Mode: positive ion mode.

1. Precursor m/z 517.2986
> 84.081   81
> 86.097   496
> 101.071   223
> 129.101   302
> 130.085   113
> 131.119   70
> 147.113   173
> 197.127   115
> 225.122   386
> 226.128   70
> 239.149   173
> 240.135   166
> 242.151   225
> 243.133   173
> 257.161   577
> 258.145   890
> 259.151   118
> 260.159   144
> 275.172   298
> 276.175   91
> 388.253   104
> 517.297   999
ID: Ion C22H41N6O8+, likely [M+H]+ of C22H40N6O8; structure open. tR 0.6 min.

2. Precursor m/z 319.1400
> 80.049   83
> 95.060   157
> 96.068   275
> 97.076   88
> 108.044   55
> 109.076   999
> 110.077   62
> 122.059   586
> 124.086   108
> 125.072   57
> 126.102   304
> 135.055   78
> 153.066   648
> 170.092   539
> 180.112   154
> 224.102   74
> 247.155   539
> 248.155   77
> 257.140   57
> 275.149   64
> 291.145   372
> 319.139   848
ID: Ion C15H19N4O4+, likely [M+H]+ of C15H18N4O4; structure open. tR 0.7 min.
Chance of each structure for C15H18N4O4 [M+H]+: Cn1cncc1CC(NC(=O)CCn1cccc1C=O)C(=O)O (in silico) 0.23; not listed 0.77

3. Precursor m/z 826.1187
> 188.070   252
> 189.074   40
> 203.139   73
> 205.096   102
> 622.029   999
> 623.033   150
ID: Unknown. tR 0.9 min.

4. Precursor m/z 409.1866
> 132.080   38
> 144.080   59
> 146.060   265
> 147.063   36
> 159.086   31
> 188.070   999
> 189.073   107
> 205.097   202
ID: Ion formula C22H25N4O4+; adduct and structure open. tR 0.9 min.
Chance of each structure for C11H12N2O2 [2M+H]+: Tryptophan, NC(Cc1c[nH]c2ccccc12)C(=O)O 0.30; not listed 0.70

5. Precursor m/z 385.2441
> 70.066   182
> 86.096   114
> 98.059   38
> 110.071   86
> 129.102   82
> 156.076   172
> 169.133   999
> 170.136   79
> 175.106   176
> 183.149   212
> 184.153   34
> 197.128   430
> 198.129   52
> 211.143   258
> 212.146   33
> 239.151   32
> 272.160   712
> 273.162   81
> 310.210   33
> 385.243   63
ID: Ion C18H33N4O5+, likely [M+H]+ of C18H32N4O5; structure open. Class: Polypeptides. tR 3.0 min.
Chance of each structure for C18H32N4O5 [M+H]+: CCC(C)C(N)C(=O)N1CCCC1C(=O)NC(C(=O)NCC(=O)O)C(C)C (in silico) 0.07; CC(C)CC(N)C(=O)N1CCCC1C(=O)NC(C(=O)NCC(=O)O)C(C)C (in silico) 0.04; not listed 0.89

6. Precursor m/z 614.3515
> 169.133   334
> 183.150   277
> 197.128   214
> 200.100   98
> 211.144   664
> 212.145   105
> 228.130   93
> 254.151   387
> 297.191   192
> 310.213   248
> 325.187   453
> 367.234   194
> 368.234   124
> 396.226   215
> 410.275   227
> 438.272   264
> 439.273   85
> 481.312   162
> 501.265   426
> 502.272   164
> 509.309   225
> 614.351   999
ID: Assigned ions: 501.265 C21H37N6O8+, 211.144 C11H19N2O2+, 169.133 C9H17N2O+. Ion C27H48N7O9+, likely [M+H]+ of C27H47N7O9; structure open. Class: Polypeptides. tR 3.0 min.

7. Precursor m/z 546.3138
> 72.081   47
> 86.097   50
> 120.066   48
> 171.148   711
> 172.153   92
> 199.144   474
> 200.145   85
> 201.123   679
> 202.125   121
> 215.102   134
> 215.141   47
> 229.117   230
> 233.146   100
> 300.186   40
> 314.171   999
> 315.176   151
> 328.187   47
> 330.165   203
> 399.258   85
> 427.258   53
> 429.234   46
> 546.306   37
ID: Ion C24H44N5O9+, likely [M+H]+ of C24H43N5O9; structure open. Class: Carboxylic acids and derivatives. tR 3.3 min.
Chance of each structure for C24H43N5O9 [M+H]+: CCC(C)C(NC(=O)C(CC(=O)O)NC(=O)C(NC(=O)C(N)C(C)C)C(C)C)C(=O)NC(C(=O)O)C(C)O (in silico) 0.08; CC(C)CC(NC(=O)C(CC(=O)O)NC(=O)C(NC(=O)C(N)C(C)C)C(C)C)C(=O)NC(C(=O)O)C(C)O (in silico) 0.06; not listed 0.86

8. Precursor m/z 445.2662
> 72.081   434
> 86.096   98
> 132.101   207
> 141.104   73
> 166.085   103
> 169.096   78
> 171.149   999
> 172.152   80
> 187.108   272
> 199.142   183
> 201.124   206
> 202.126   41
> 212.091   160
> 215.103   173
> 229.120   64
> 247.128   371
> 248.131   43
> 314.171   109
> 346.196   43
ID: Fragments: 247.128 C10H19N2O5+, 171.149 C9H19N2O+, 72.081 C4H10N+. Ion C20H37N4O7+, likely [M+H]+ of C20H36N4O7; structure open. tR 3.5 min.
Chance of each structure for C20H36N4O7 [M+H]+: CC(C)CC(NC(=O)C(CC(=O)O)NC(=O)C(NC(=O)C(N)C(C)C)C(C)C)C(=O)O (in silico) 0.16; CCC(C)C(NC(=O)C(CC(=O)O)NC(=O)C(NC(=O)C(N)C(C)C)C(C)C)C(=O)O (in silico) 0.05; not listed 0.79

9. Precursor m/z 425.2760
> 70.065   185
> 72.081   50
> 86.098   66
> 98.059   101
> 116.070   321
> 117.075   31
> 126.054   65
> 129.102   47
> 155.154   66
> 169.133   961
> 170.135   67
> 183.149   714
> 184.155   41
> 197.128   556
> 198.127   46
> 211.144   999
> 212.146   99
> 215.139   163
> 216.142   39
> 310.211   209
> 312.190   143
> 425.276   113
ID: Ion C21H37N4O5+, likely [M+H]+ of C21H36N4O5; structure open. tR 3.6 min.
Chance of each structure for C21H36N4O5 [M+H]+: CC(C)CC(N)C(=O)N1CCCC1C(=O)NC(C(=O)N1CCCC1C(=O)O)C(C)C (in silico) 0.14; CCC(C)C(N)C(=O)N1CCCC1C(=O)NC(C(=O)N1CCCC1C(=O)O)C(C)C (in silico) 0.04; not listed 0.82

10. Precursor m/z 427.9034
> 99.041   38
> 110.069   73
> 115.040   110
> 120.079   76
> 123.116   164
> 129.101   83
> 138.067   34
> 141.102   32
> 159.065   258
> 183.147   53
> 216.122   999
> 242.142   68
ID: No annotation. tR 3.9 min.

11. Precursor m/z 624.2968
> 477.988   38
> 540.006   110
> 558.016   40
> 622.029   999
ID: Not annotated. tR 5.0 min.

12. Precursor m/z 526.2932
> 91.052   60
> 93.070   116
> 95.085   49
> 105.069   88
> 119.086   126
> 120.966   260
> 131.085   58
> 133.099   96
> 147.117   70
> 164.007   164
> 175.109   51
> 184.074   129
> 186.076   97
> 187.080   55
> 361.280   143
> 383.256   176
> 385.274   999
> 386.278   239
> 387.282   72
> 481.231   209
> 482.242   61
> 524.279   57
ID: Ion formula C27H45NO7P+; adduct and structure open. tR 6.7 min.

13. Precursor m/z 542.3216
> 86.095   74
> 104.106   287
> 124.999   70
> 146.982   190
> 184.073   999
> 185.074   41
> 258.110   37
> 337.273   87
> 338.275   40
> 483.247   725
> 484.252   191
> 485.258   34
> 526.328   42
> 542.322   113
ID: Ion formula C26H50NNaO7P+; adduct and structure open. tR 6.8 min.

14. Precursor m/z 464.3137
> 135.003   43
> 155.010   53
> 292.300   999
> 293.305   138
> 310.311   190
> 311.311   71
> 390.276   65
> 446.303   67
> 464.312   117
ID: C23H46NO6P, seen as [M+H]+: LPE O-18:2. Double-bond position and branching are not determined. tR 7.3 min.

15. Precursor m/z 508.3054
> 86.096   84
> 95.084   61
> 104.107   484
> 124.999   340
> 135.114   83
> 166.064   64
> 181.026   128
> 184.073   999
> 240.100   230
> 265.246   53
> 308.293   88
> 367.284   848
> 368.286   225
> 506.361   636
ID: Peaks explained: 367.284 C22H39O4+, 184.073 C5H15NO4P+, 124.999 C2H6O4P+, 104.107 C5H14NO+. Ion formula C24H47NO8P+; adduct and structure open. Class: Glycerophospholipids. tR 7.4 min.

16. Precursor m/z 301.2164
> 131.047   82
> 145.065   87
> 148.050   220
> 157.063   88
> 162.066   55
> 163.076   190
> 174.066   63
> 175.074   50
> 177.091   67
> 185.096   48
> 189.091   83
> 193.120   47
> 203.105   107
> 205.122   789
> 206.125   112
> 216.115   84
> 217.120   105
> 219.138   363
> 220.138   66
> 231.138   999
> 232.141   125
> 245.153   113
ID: Fragment formulas: 231.138 C15H19O2+, 219.138 C14H19O2+, 205.122 C13H17O2+, 163.076 C10H11O2+. Ion formula C20H29O2+; adduct and structure open. tR 7.5 min.
Chance of each structure for C20H28O2 [M+H]+: C=C(C)c1cc2c(c(OC)c1O)C1(C)CCCC(C)(C)C1C2 0.09; COc1c(C(C)C)cc2c(c1O)C1=C(CC2)C(C)(C)CCC1 (in silico) 0.03; not listed 0.88

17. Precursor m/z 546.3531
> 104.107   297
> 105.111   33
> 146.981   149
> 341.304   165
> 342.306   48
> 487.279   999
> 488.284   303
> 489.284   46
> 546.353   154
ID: Lipid LPC 18:0 (C26H54NO7P, [M+Na]+), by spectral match. tR 7.7 min.

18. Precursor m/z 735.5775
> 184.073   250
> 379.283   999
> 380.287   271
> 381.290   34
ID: Ion formula C42H80NaO8+; adduct and structure open. Class: Glycerolipids. tR 8.6 min.

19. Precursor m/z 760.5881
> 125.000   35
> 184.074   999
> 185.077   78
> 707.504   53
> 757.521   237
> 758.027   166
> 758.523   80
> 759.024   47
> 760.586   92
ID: Lipid PC 34:1 (C42H82NO8P, [M+H]+); chains and positions are not fixed. tR 9.8 min.

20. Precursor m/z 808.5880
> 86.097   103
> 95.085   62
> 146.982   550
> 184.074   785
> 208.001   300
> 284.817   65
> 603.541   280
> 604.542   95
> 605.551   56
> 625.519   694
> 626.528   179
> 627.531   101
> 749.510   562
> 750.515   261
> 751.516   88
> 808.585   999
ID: Formula only (level 4): C44H84NO8P, [M+Na]+. tR 10.1 min.

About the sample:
Source given for the study: food metagenome
MS platform: maXis
Preparation in this study: Ethanol-water (19:1) extraction using FoodOmics protocol; sulfadimethoxine internal standard; C18 reverse-phase UHPLC; Bruker maXis Impact HD, ESI positive, MS and MS/MS.
Sample metadata: extract: ethanol-water (19:1); material: ground meat; method: C18 RP-UHPLC, positive ESI, maXis Impact; strain: Empire brand, raised without antibiotics
Study: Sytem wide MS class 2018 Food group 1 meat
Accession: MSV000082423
